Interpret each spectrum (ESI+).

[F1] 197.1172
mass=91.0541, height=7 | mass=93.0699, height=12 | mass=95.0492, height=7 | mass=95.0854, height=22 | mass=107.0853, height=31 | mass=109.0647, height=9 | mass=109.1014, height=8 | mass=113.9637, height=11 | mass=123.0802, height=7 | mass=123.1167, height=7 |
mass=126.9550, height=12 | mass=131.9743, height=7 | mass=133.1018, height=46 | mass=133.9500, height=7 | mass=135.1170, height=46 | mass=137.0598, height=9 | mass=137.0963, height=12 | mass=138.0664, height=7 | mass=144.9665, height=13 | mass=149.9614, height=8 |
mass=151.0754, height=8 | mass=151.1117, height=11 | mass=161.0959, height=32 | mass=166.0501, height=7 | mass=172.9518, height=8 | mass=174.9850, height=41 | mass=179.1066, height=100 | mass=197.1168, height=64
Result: Formula C11H16O3, ion [M+H]+. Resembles Loliolide (OC1CC(C)(C)C2=CC(=O)OC2(C)C1) but not peak for peak; possibly an isomer. Observed at 1.1 min.
Peak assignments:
- 91.0541 = C7H7+
- 93.0699 = C7H9+
- 95.0492 = C6H7O+
- 95.0854 = C7H11+
- 107.0853 = C8H11+
- 109.0647 = C7H9O+
- 109.1014 = C8H13+
- 123.0802 = C8H11O+
- 123.1167 = C9H15+
- 133.1018 = C10H13+
- 135.1170 = C10H15+
- 137.0598 = C8H9O2+
- 137.0963 = C9H13O+
- 151.0754 = C9H11O2+
- 151.1117 = C10H15O+
- 161.0959 = C11H13O+
- 179.1066 = C11H15O2+
- 197.1168 = precursor

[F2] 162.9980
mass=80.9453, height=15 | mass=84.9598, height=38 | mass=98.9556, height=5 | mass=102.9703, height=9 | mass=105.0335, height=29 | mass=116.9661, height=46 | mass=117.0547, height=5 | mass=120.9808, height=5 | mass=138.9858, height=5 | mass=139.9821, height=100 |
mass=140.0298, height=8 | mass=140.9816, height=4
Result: Not annotated. Observed at 1.3 min.

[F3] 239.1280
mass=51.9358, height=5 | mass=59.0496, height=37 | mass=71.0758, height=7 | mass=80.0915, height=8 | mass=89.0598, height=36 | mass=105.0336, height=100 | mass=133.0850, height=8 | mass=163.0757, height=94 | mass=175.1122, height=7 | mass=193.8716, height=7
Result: C13H19O4+; most likely C13H18O4 as [M+H]+. No structure assigned. Observed at 1.3 min.
Possible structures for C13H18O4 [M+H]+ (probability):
- 2-[2-(2-methoxyethoxy)ethoxy]-1-phenylethanone, COCCOCCOCC(=O)c1ccccc1, p=14%
- 1-(2-hydroxypropoxy)propan-2-yl benzoate, CC(O)COCC(C)OC(=O)c1ccccc1, p=9%
- other, p=77%
Peak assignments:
- 59.0496 = C3H7O+
- 89.0598 = C4H9O2+
- 105.0336 = C7H5O+
- 163.0757 = C10H11O2+
- 175.1122 = C12H15O+

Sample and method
Acquired on: Q Exactive
Method: C18 RP-UHPLC Q Exactive positive
Run type: blank
Data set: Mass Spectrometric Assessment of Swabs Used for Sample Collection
